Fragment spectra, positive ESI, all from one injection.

{"id": "F1", "parentMz": 195.1010, "precursorCharge": "1+", "msms": [[75.0439,6,"C3H7O2+ (C8H8O lost)"],[81.0334,27,"C5H5O+ (C6H10O2 lost)"],[83.9295,15],[84.9373,7],[85.9452,6],[89.0598,27],[95.0849,5,"C7H11+ (C4H4O3 lost)"],[109.0280,6,"C6H5O2+ (C5H10O lost)"],[109.9586,20],[113.9403,26],[113.9632,14],[121.0647,14,"C8H9O+ (C3H6O2 lost)"],[125.9638,20],[126.9719,7],[131.9507,12],[133.0857,4],[135.0439,29,"C8H7O2+ (C3H8O lost)"],[137.0600,4,"C8H9O2+ (C3H6O lost)"],[139.0750,16,"C8H11O2+ (C3H4O lost)"],[149.0598,6,"C9H9O2+ (C2H6O lost)"],[153.9484,8],[154.9664,17],[161.0953,6],[163.0388,15],[163.0749,100,"C10H11O2+ (CH4O lost)"],[167.0700,13,"C9H11O3+ (C2H4 lost)"],[177.0908,27,"C11H13O2+ (H2O lost)"],[195.1002,14,"C11H15O3+ precursor"]]}
ID: Ion C11H15O3+, likely [M+H]+ of C11H14O3; structure open. Estimated probability 0.90. tR 6.0 min.

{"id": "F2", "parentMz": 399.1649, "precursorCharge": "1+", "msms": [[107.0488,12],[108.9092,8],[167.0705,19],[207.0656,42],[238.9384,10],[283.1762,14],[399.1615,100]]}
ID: Unknown. tR 6.5 min.

{"id": "F3", "parentMz": 217.1067, "precursorCharge": "1+", "msms": [[69.0699,11,"C5H9+ (C5H8O5 lost)"],[83.0490,17,"C5H7O+ (C5H10O4 lost)"],[89.0596,6,"C4H9O2+ (C6H8O3 lost)"],[101.0596,10,"C5H9O2+ (C5H8O3 lost)"],[111.0439,51,"C6H7O2+ (C4H10O3 lost)"],[111.1164,6,"C8H15+ (C2H2O5 lost)"],[128.9507,3],[155.0701,100,"C8H11O3+ (C2H6O2 lost)"],[156.0733,3],[173.0807,98,"C8H13O4+ (C2H4O lost)"],[174.0844,6],[199.0961,14,"C10H15O4+ (H2O lost)"],[217.1065,96,"C10H17O5+ precursor"]]}
ID: Ion formula C10H17O5+; adduct and structure open. Estimated probability 0.99. tR 6.4 min.

{"id": "F4", "parentMz": 234.1333, "precursorCharge": "1+", "msms": [[83.0488,4,"C5H7O+ (C5H13NO4 lost)"],[111.0438,22,"C6H7O2+ (C4H13NO3 lost)"],[113.9638,7],[155.0702,44,"C8H11O3+ (C2H9NO2 lost)"],[163.0044,3],[173.0807,54,"C8H13O4+ (C2H7NO lost)"],[189.0208,11],[199.0963,8,"C10H15O4+ (H2O + NH3 lost)"],[217.1066,100,"C10H17O5+ (NH3 lost)"],[218.1106,4]]}
ID: Ion formula C10H20NO5+; adduct and structure open. Estimated probability 1.00. tR 6.1 min.

{"id": "F5", "parentMz": 225.1118, "precursorCharge": "1+", "msms": [[73.0646,14,"C4H9O+ (C8H8O3 lost)"],[97.9685,6],[98.9610,5],[99.9688,17],[105.0335,7,"C7H5O+ (C5H12O3 lost)"],[113.9635,20],[114.9559,25],[115.9636,13],[117.9795,8],[137.0594,18,"C8H9O2+ (C4H8O2 lost)"],[137.9638,8],[141.9585,24],[143.9590,34],[149.0234,17],[150.0266,38],[150.0676,5],[151.0284,5],[151.0751,100,"C9H11O2+ (C3H6O2 lost)"],[161.9697,6],[162.0675,20,"C10H10O2+•"],[165.0906,55,"C10H13O2+ (C2H4O2 lost)"],[167.0703,34,"C9H11O3+ (C3H6O lost)"],[168.0776,20,"C9H12O3+•"],[183.1013,5,"C10H15O3+ (C2H2O lost)"],[192.0781,12,"C11H12O3+•"],[193.0859,51,"C11H13O3+ (CH4O lost)"],[210.0887,27,"C11H14O4+•"],[225.1120,34,"C12H17O4+ precursor"]]}
ID: Ion formula C12H17O4+; adduct and structure open. Estimated probability 0.99. tR 6.3 min.

{"id": "F6", "parentMz": 217.1066, "precursorCharge": "1+", "msms": [[55.0542,6,"C4H7+ (C6H10O5 lost)"],[69.0699,9,"C5H9+ (C5H8O5 lost)"],[83.0490,22,"C5H7O+ (C5H10O4 lost)"],[101.0594,11,"C5H9O2+ (C5H8O3 lost)"],[111.0439,53,"C6H7O2+ (C4H10O3 lost)"],[128.9504,8],[155.0700,100,"C8H11O3+ (C2H6O2 lost)"],[173.0806,80,"C8H13O4+ (C2H4O lost)"],[199.0965,8,"C10H15O4+ (H2O lost)"],[217.1065,56,"C10H17O5+ precursor"]]}
ID: Ion formula C10H17O5+; adduct and structure open. Estimated probability 0.99. tR 6.2 min.

{"id": "F7", "parentMz": 234.1334, "precursorCharge": "1+", "msms": [[61.0396,4],[83.0489,4],[100.1118,3],[101.0596,4],[111.0437,23,"C6H7O2+ (C4H13NO3 lost)"],[113.9636,4],[155.0700,39,"C8H11O3+ (C2H9NO2 lost)"],[163.0048,8],[173.0804,64,"C8H13O4+ (C2H7NO lost)"],[174.0839,4],[189.0207,11],[199.0965,7,"C10H15O4+ (H2O + NH3 lost)"],[217.1064,100,"C10H17O5+ (NH3 lost)"],[218.1101,9]]}
ID: Ion formula C10H20NO5+; adduct and structure open. Estimated probability 1.00. tR 6.5 min.

{"id": "F8", "parentMz": 484.2388, "precursorCharge": "1+", "msms": [[67.0542,4],[69.0333,6,"C4H5O+"],[93.0699,4],[95.0854,100,"C7H11+"],[97.0281,26,"C5H5O2+"],[109.1010,23,"C8H13+"],[115.0392,6,"C5H7O3+"],[115.0752,13,"C6H11O2+"],[116.0073,3],[119.0858,4,"C9H11+"],[128.8305,3],[137.0960,64,"C9H13O+"],[150.8299,4],[155.1064,68,"C9H15O2+"],[171.8940,3],[173.1174,8,"C9H17O3+"],[251.0374,4]]}
ID: Ion C20H38NO12+, likely [M+NH4]+ of C20H34O12; structure open. Estimated probability 0.98. tR 6.3 min.

{"id": "F9", "parentMz": 285.1118, "precursorCharge": "1+", "msms": [[151.0388,4],[161.0600,18,"C10H9O2+ (C7H8O2 lost)"],[161.0961,6,"C11H13O+ (C6H4O3 lost)"],[193.0645,3],[221.0598,14,"C15H9O2+ (C2H8O2 lost)"],[225.0906,51,"C15H13O2+ (C2H4O2 lost)"],[253.0854,100,"C16H13O3+ (CH4O lost)"],[254.0906,6],[285.1107,36,"C17H17O4+ precursor"]]}
ID: Ion formula C17H17O4+; adduct and structure open. Estimated probability 1.00. tR 6.1 min.

{"id": "F10", "parentMz": 217.1066, "precursorCharge": "1+", "msms": [[69.0698,10,"C5H9+ (C5H8O5 lost)"],[83.0490,23,"C5H7O+ (C5H10O4 lost)"],[101.0594,13,"C5H9O2+ (C5H8O3 lost)"],[111.0438,61,"C6H7O2+ (C4H10O3 lost)"],[111.1163,6,"C8H15+ (C2H2O5 lost)"],[128.9504,7],[144.0798,3],[155.0699,100,"C8H11O3+ (C2H6O2 lost)"],[156.0733,7],[173.0806,92,"C8H13O4+ (C2H4O lost)"],[199.0959,9,"C10H15O4+ (H2O lost)"],[217.1062,70,"C10H17O5+ precursor"]]}
ID: Ion formula C10H17O5+; adduct and structure open. Estimated probability 0.99. tR 6.6 min.

{"id": "F11", "parentMz": 484.2387, "precursorCharge": "1+", "msms": [[67.0542,4,"C5H7+"],[69.0336,7,"C4H5O+"],[87.0438,5,"C4H7O2+"],[93.0699,7,"C7H9+"],[95.0854,94,"C7H11+"],[96.0886,4],[97.0283,25,"C5H5O2+"],[109.1012,25,"C8H13+"],[115.0387,7,"C5H7O3+"],[119.0853,5,"C9H11+"],[137.0960,65,"C9H13O+"],[155.1065,100,"C9H15O2+"],[156.1099,6],[173.1174,11,"C9H17O3+"]]}
ID: Ion C20H38NO12+, likely [M+NH4]+ of C20H34O12; structure open. Estimated probability 0.99. tR 6.1 min.

{"id": "F12", "parentMz": 313.1431, "precursorCharge": "1+", "msms": [[91.0541,100,"C7H7+"],[149.0233,46,"C8H5O3+ (C11H16O lost)"],[212.9846,15],[228.0079,5]]}
ID: Benzyl butyl phthalate, CCCCOC(=O)c1ccccc1C(=O)OCc1ccccc1 or a close isomer (C19H20O4, [M+H]+). Estimated probability 0.97. tR 6.5 min.
Candidates for C19H20O4 [M+H]+, with the chance of each: Benzyl butyl phthalate, CCCCOC(=O)c1ccccc1C(=O)OCc1ccccc1 48%; not listed 52%

{"id": "F13", "parentMz": 95.0854, "precursorCharge": "1+", "msms": [[62.0241,6],[66.0019,7],[67.0543,57,"C5H7+ (C2H4 lost)"],[95.0855,100,"C7H11+ precursor"]]}
ID: Ion formula C7H11+; adduct and structure open. Estimated probability 0.99. tR 6.0 min.

{"id": "F14", "parentMz": 95.0854, "precursorCharge": "1+", "msms": [[55.0545,9,"C4H7+ (C3H4 lost)"],[65.0385,5,"C5H5+ (C2H6 lost)"],[67.0542,72,"C5H7+ (C2H4 lost)"],[91.0540,3],[93.0698,12],[95.0853,100,"C7H11+ precursor"]]}
ID: Ion formula C7H11+; adduct and structure open. Possibly formed in the source. Estimated probability 1.00. tR 6.4 min.

{"id": "F15", "parentMz": 199.0963, "precursorCharge": "1+", "msms": [[69.0699,5,"C5H9+ (C5H6O4 lost)"],[70.9579,4],[91.0541,7,"C7H7+ (C3H8O4 lost)"],[93.0698,16,"C7H9+ (C3H6O4 lost)"],[96.9609,4],[103.0541,3],[117.9346,3],[121.0646,21,"C8H9O+ (C2H6O3 lost)"],[128.9505,20],[135.9451,3],[138.0675,3],[149.0594,5,"C9H9O2+ (CH6O2 lost)"],[158.9608,4],[166.0623,10,"C9H10O3+•"],[167.0698,3],[181.0856,100,"C10H13O3+ (H2O lost)"],[182.0891,8]]}
ID: Ion C10H15O4+, likely [M+H]+ of C10H14O4; structure open. Estimated probability 0.99. tR 6.4 min.

{"id": "F16", "parentMz": 234.1334, "precursorCharge": "1+", "msms": [[61.0398,5],[83.0489,3],[100.1118,8],[101.0595,6,"C5H9O2+ (C5H11NO3 lost)"],[111.0438,20,"C6H7O2+ (C4H13NO3 lost)"],[113.9637,3],[155.0699,41,"C8H11O3+ (C2H9NO2 lost)"],[173.0806,55,"C8H13O4+ (C2H7NO lost)"],[189.0209,11],[199.0964,8,"C10H15O4+ (H2O + NH3 lost)"],[217.1066,100,"C10H17O5+ (NH3 lost)"]]}
ID: Ion formula C10H20NO5+; adduct and structure open. Estimated probability 1.00. tR 6.4 min.

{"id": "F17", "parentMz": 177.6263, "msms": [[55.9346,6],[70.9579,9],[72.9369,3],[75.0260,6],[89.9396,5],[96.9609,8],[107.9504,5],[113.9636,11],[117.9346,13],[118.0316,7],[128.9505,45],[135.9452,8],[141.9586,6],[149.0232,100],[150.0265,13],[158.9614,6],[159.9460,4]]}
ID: Not annotated. tR 6.5 min.

{"id": "F18", "parentMz": 190.1435, "precursorCharge": "1+", "msms": [[59.0494,24,"C3H7O+ (C6H13NO2 lost)"],[67.0541,6,"C5H7+ (C4H13NO3 lost)"],[84.9597,10],[93.0699,9,"C7H9+ (C2H11NO3 lost)"],[95.0855,100,"C7H11+ (C2H9NO3 lost)"],[96.0886,6],[105.9628,26],[109.1012,25,"C8H13+ (CH7NO3 lost)"],[119.0856,7,"C9H11+ (H9NO3 lost)"],[125.9642,6],[137.0959,37,"C9H13O+ (2 H2O + NH3 lost)"],[149.0234,17],[149.9525,11],[154.9669,6],[155.1064,34,"C9H15O2+ (H2O + NH3 lost)"]]}
ID: Ion C9H20NO3+, likely [M+NH4]+ of C9H16O3; structure open. Estimated probability 0.98. tR 6.3 min.

{"id": "F19", "parentMz": 211.0602, "precursorCharge": "1+", "msms": [[91.0543,8,"C7H7+ (C3H4O5 lost)"],[95.0490,33,"C6H7O+ (C4H4O4 lost)"],[105.0335,56,"C7H5O+ (C3H6O4 lost)"],[123.0441,37,"C7H7O2+ (C3H4O3 lost)"],[128.9512,8],[137.0596,29,"C8H9O2+ (C2H2O3 lost)"],[137.9665,7],[140.0468,47,"C7H8O3+•"],[147.0438,8,"C9H7O2+ (CH2O2 + H2O lost)"],[149.0596,100,"C9H9O2+ (CH2O3 lost)"],[151.0390,15,"C8H7O3+ (C2H4O2 lost)"],[153.0551,6,"C8H9O3+ (C2H2O2 lost)"],[155.0700,13,"C8H11O3+ (C2O2 lost)"],[165.0550,11,"C9H9O3+ (CH2O2 lost)"],[167.0707,10,"C9H11O3+ (CO2 lost)"],[183.0659,10,"C9H11O4+ (CO lost)"],[186.0355,7],[211.0603,8,"C10H11O5+ precursor"]]}
ID: Ion C10H11O5+, likely [M+H]+ of C10H10O5; structure open. Estimated probability 0.95. tR 6.1 min.
Candidates for C10H10O5 [M+H]+, with the chance of each: 2-(4-hydroxy-3,5-dimethoxyphenyl)-2-oxoacetaldehyde, COc1cc(C(=O)C=O)cc(OC)c1O 10%; COc1cc(C=O)cc(OC)c1OC=O (in silico) 9%; COc1cc(C=O)c(C=O)c(OC)c1O (in silico) 3%; not listed 78%

{"id": "F20", "parentMz": 155.1064, "precursorCharge": "1+", "msms": [[67.0542,14,"C5H7+ (C4H8O2 lost)"],[71.0491,12,"C4H7O+ (C5H8O lost)"],[72.9370,5],[93.0697,9,"C7H9+ (C2H6O2 lost)"],[95.0853,100,"C7H11+ (C2H4O2 lost)"],[96.0887,6],[109.1010,22,"C8H13+ (CH2O2 lost)"],[113.0593,4],[113.9634,10],[119.0852,4],[137.0958,5,"C9H13O+ (H2O lost)"]]}
ID: Ion formula C9H15O2+; adduct and structure open. Estimated probability 1.00. tR 6.5 min.

{"id": "F21", "parentMz": 258.0966, "precursorCharge": "1+", "msms": [[77.8807,4],[107.0489,100,"C7H7O+ (C4H9NO5 lost)"],[119.0491,8,"C8H7O+ (C3H9NO5 lost)"],[133.0648,9,"C9H9O+ (C2H7NO5 lost)"],[137.9803,6],[149.1319,8],[161.0594,69,"C10H9O2+ (CH7NO4 lost)"],[177.0542,33,"C10H9O3+ (CH7NO3 lost)"],[195.0643,8,"C10H11O4+ (CH5NO2 lost)"],[205.0493,48,"C11H9O4+ (2 H2O + NH3 lost)"]]}
ID: Ion C11H16NO6+, likely [M+NH4]+ of C11H12O6; structure open. Estimated probability 0.99. tR 6.6 min.
Candidates for C11H12O6 [M+NH4]+, with the chance of each: Eucomic acid, O=C(O)CC(O)(Cc1ccc(O)cc1)C(=O)O 32%; not listed 68%

{"id": "F22", "parentMz": 190.1436, "precursorCharge": "1+", "msms": [[59.0493,33,"C3H7O+ (C6H13NO2 lost)"],[84.9595,23],[93.0698,4,"C7H9+ (C2H11NO3 lost)"],[95.0854,100,"C7H11+ (C2H9NO3 lost)"],[96.0889,7],[103.9554,4],[105.9628,31],[109.1009,27,"C8H13+ (CH7NO3 lost)"],[113.9402,5],[119.0853,6,"C9H11+ (H9NO3 lost)"],[125.9643,6],[137.0958,34,"C9H13O+ (2 H2O + NH3 lost)"],[149.0235,18],[149.0445,6],[149.9529,17],[154.9670,4],[155.1063,24,"C9H15O2+ (H2O + NH3 lost)"]]}
ID: Ion C9H20NO3+, likely [M+NH4]+ of C9H16O3; structure open. Estimated probability 0.96. tR 6.1 min.

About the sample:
The study covers: Aspergillaceae sp., Meruliaceae sp.
Mass spectrometer: Q Exactive Plus
Sample metadata: material: unwetted wood shavings; extract: 50/50 methanol/water
Study: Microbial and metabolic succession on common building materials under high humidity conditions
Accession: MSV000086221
